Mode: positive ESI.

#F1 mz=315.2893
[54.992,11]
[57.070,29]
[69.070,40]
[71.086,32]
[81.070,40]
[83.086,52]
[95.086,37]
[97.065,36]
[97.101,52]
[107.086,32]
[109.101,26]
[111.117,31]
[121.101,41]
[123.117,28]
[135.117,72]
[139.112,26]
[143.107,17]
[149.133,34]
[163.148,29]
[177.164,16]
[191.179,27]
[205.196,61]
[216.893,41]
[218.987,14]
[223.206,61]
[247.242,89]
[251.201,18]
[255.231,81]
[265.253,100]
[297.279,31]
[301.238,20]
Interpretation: C19H39O3+; most likely C19H38O3 as [M+H]+. No structure assigned. Class: Fatty Acyls. Eluted at 24.9 min.
Peaks: 297.279 C19H37O2+ (H2O lost); 265.253 C18H33O+ (CH6O2 lost); 255.231 C16H31O2+ (C3H8O lost); 247.242 C18H31+ (CH8O3 lost); 163.148 C12H19+; 149.133 C11H17+; 143.107 C8H15O2+; 139.112 C9H15O+; 135.117 C10H15+; 123.117 C9H15+; 121.101 C9H13+; 111.117 C8H15+; 109.101 C8H13+; 107.086 C8H11+; 97.101 C7H13+; 97.065 C6H9O+; 95.086 C7H11+; 83.086 C6H11+; 81.070 C6H9+; 71.086 C5H11+; 69.070 C5H9+; 57.070 C4H9+

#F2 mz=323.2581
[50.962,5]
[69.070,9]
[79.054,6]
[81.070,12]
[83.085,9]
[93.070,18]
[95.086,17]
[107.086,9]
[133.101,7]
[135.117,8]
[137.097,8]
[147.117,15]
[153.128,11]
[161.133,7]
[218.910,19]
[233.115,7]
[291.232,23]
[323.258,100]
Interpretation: The ion is C20H35O3+. Eluted at 25.0 min.
Peaks: 323.258 C20H35O3+ (precursor); 291.232 C19H31O2+ (CH4O lost); 161.133 C12H17+; 153.128 C10H17O+; 147.117 C11H15+; 137.097 C9H13O+; 135.117 C10H15+; 133.101 C10H13+; 107.086 C8H11+; 95.086 C7H11+; 93.070 C7H9+; 83.085 C6H11+; 81.070 C6H9+; 79.054 C6H7+; 69.070 C5H9+

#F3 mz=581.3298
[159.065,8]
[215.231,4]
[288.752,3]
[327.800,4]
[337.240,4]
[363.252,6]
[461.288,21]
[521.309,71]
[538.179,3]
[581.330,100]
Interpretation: C29H50NaO10+; most likely C29H50O10 as [M+Na]+. No structure assigned. Eluted at 25.0 min.
Peaks: 581.330 C29H50NaO10+ (precursor); 521.309 C27H46NaO8+ (C2H4O2 lost); 461.288 C25H42NaO6+; 363.252 C20H36NaO4+; 159.065 C7H11O4+

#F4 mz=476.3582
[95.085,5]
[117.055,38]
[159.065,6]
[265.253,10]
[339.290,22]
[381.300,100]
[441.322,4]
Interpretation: C25H50NO7+; most likely C25H46O7 as [M+NH4]+. No structure assigned. Eluted at 25.1 min.
Possible structures for C25H46O7 [M+NH4]+ (probability): 9% CCCCCCCCCCCCCCCC(CC(=O)OC(CO)COC(C)=O)OC(C)=O; 91% not listed
Peaks: 441.322 C25H45O6+ (H2O + NH3 lost); 381.300 C23H41O4+ (C2H9NO3 lost); 339.290 C21H39O3+; 265.253 C18H33O+; 159.065 C7H11O4+; 117.055 C5H9O3+; 95.085 C7H11+

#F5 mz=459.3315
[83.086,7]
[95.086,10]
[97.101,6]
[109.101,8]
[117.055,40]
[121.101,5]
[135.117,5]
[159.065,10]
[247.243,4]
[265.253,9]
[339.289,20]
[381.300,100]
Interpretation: C25H47O7+; most likely C25H46O7 as [M+H]+. No structure assigned. Eluted at 25.1 min.
Possible structures for C25H46O7 [M+H]+ (probability): 9% CCCCCCCCCCCCCCCC(CC(=O)OC(CO)COC(C)=O)OC(C)=O; 91% not listed
Peaks: 381.300 C23H41O4+ (C2H6O3 lost); 339.289 C21H39O3+; 265.253 C18H33O+; 247.243 C18H31+; 159.065 C7H11O4+; 135.117 C10H15+; 121.101 C9H13+; 117.055 C5H9O3+; 109.101 C8H13+; 97.101 C7H13+; 95.086 C7H11+; 83.086 C6H11+

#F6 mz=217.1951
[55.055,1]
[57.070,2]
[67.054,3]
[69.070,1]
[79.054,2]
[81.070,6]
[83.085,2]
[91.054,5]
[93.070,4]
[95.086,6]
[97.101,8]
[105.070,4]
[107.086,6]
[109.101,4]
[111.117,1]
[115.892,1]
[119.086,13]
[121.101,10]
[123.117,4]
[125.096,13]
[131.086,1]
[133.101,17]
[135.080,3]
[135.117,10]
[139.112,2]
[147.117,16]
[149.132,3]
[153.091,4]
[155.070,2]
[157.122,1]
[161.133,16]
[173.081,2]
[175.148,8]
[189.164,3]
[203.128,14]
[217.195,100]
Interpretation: The ion is C16H25+. Eluted at 25.4 min.
Peaks: 217.195 C16H25+ (precursor); 189.164 C14H21+ (C2H4 lost); 175.148 C13H19+ (C3H6 lost); 161.133 C12H17+ (C4H8 lost); 149.132 C11H17+ (C5H8 lost); 147.117 C11H15+ (C5H10 lost); 135.117 C10H15+ (C6H10 lost); 133.101 C10H13+ (C6H12 lost); 131.086 C10H11+ (C6H14 lost); 123.117 C9H15+ (C7H10 lost); 121.101 C9H13+ (C7H12 lost); 119.086 C9H11+ (C7H14 lost); 111.117 C8H15+; 109.101 C8H13+; 107.086 C8H11+; 105.070 C8H9+; 97.101 C7H13+; 95.086 C7H11+; 93.070 C7H9+; 91.054 C7H7+; 83.085 C6H11+; 81.070 C6H9+; 79.054 C6H7+; 69.070 C5H9+; 67.054 C5H7+; 57.070 C4H9+; 55.055 C4H7+

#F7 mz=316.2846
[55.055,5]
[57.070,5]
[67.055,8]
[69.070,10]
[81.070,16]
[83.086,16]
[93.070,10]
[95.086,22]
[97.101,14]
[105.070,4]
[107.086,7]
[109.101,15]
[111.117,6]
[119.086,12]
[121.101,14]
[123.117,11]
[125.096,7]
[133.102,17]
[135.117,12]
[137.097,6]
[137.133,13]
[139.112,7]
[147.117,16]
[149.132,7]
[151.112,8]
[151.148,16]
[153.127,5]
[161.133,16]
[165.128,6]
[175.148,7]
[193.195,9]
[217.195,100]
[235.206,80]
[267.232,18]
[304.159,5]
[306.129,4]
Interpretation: C18H38NO3+; most likely C18H34O3 as [M+NH4]+. No structure assigned. Class: Fatty Acyls. Eluted at 25.5 min.
Peaks: 267.232 C17H31O2+ (CH7NO lost); 235.206 C16H27O+ (C2H11NO2 lost); 217.195 C16H25+ (C2H13NO3 lost); 165.128 C11H17O+; 161.133 C12H17+; 153.127 C10H17O+; 151.148 C11H19+; 151.112 C10H15O+; 149.132 C11H17+; 147.117 C11H15+; 139.112 C9H15O+; 137.133 C10H17+; 137.097 C9H13O+; 135.117 C10H15+; 133.102 C10H13+; 125.096 C8H13O+; 123.117 C9H15+; 121.101 C9H13+; 119.086 C9H11+; 111.117 C8H15+; 109.101 C8H13+; 107.086 C8H11+; 105.070 C8H9+; 97.101 C7H13+; 95.086 C7H11+; 93.070 C7H9+; 83.086 C6H11+; 81.070 C6H9+; 69.070 C5H9+; 67.055 C5H7+; 57.070 C4H9+; 55.055 C4H7+

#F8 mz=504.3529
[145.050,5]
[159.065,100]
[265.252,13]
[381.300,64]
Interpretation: C26H50NO8+; most likely C26H46O8 as [M+NH4]+. No structure assigned. Eluted at 25.6 min.
Peaks: 381.300 C23H41O4+; 265.252 C18H33O+; 159.065 C7H11O4+; 145.050 C6H9O4+

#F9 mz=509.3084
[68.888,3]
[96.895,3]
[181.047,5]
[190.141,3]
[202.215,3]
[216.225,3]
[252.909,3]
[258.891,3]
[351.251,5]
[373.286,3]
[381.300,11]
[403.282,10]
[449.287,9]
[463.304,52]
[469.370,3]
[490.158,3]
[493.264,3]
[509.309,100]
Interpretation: C26H46NaO8+; most likely C26H46O8 as [M+Na]+. No structure assigned. Eluted at 25.6 min.
Peaks: 509.309 C26H46NaO8+ (precursor); 463.304 C25H44NaO6+ (CH2O2 lost); 449.287 C24H42NaO6+ (C2H4O2 lost); 403.282 C23H40NaO4+; 381.300 C23H41O4+; 351.251 C19H36NaO4+; 181.047 C7H10NaO4+

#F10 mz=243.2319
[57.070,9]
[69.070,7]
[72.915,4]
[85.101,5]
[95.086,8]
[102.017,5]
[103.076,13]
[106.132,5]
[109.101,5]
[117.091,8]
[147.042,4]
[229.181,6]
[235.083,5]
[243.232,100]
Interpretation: C15H31O2+; most likely C15H30O2 as [M+H]+. No structure assigned. Class: Fatty Acyls. Eluted at 27.1 min.
Possible structures for C15H30O2 [M+H]+ (probability): 7% Methyl tetradecanoate, CCCCCCCCCCCCCC(=O)OC; 3% Pentadecanoic acid, CCCCCCCCCCCCCCC(=O)O; 90% not listed
Peaks: 243.232 C15H31O2+ (precursor); 117.091 C6H13O2+; 109.101 C8H13+; 103.076 C5H11O2+; 95.086 C7H11+; 85.101 C6H13+; 69.070 C5H9+; 57.070 C4H9+

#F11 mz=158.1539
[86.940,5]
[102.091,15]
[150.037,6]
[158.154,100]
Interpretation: C9H20NO+; most likely C9H19NO as [M+H]+. No structure assigned. Eluted at 27.3 min.
Peaks: 158.154 C9H20NO+ (precursor); 102.091 C5H12NO+ (C4H8 lost)

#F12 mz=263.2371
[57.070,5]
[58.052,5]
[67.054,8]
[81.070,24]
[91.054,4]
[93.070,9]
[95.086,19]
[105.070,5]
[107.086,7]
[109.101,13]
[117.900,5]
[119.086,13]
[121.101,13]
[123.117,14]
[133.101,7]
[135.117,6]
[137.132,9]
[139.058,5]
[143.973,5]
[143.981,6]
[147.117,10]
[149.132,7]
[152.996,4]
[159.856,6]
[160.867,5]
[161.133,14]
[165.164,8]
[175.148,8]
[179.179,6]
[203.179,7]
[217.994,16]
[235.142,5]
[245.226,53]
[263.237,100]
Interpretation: The ion is C18H31O+. Class: Fatty Acyls. Eluted at 27.4 min.
Peaks: 263.237 C18H31O+ (precursor); 245.226 C18H29+ (H2O lost); 203.179 C15H23+ (C3H8O lost); 179.179 C13H23+ (C5H8O lost); 175.148 C13H19+ (C5H12O lost); 165.164 C12H21+ (C6H10O lost); 161.133 C12H17+; 149.132 C11H17+; 147.117 C11H15+; 137.132 C10H17+; 135.117 C10H15+; 133.101 C10H13+; 123.117 C9H15+; 121.101 C9H13+; 119.086 C9H11+; 109.101 C8H13+; 107.086 C8H11+; 105.070 C8H9+; 95.086 C7H11+; 93.070 C7H9+; 91.054 C7H7+; 81.070 C6H9+; 67.054 C5H7+; 57.070 C4H9+

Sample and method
Source given for the study: environmental samples
Preparation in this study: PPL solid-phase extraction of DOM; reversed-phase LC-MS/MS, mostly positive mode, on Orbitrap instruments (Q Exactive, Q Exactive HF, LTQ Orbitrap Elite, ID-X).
Method: laboratory 24
Material: algae extract 45% in marine DOM
Extract: PPL solid-phase extraction
Project: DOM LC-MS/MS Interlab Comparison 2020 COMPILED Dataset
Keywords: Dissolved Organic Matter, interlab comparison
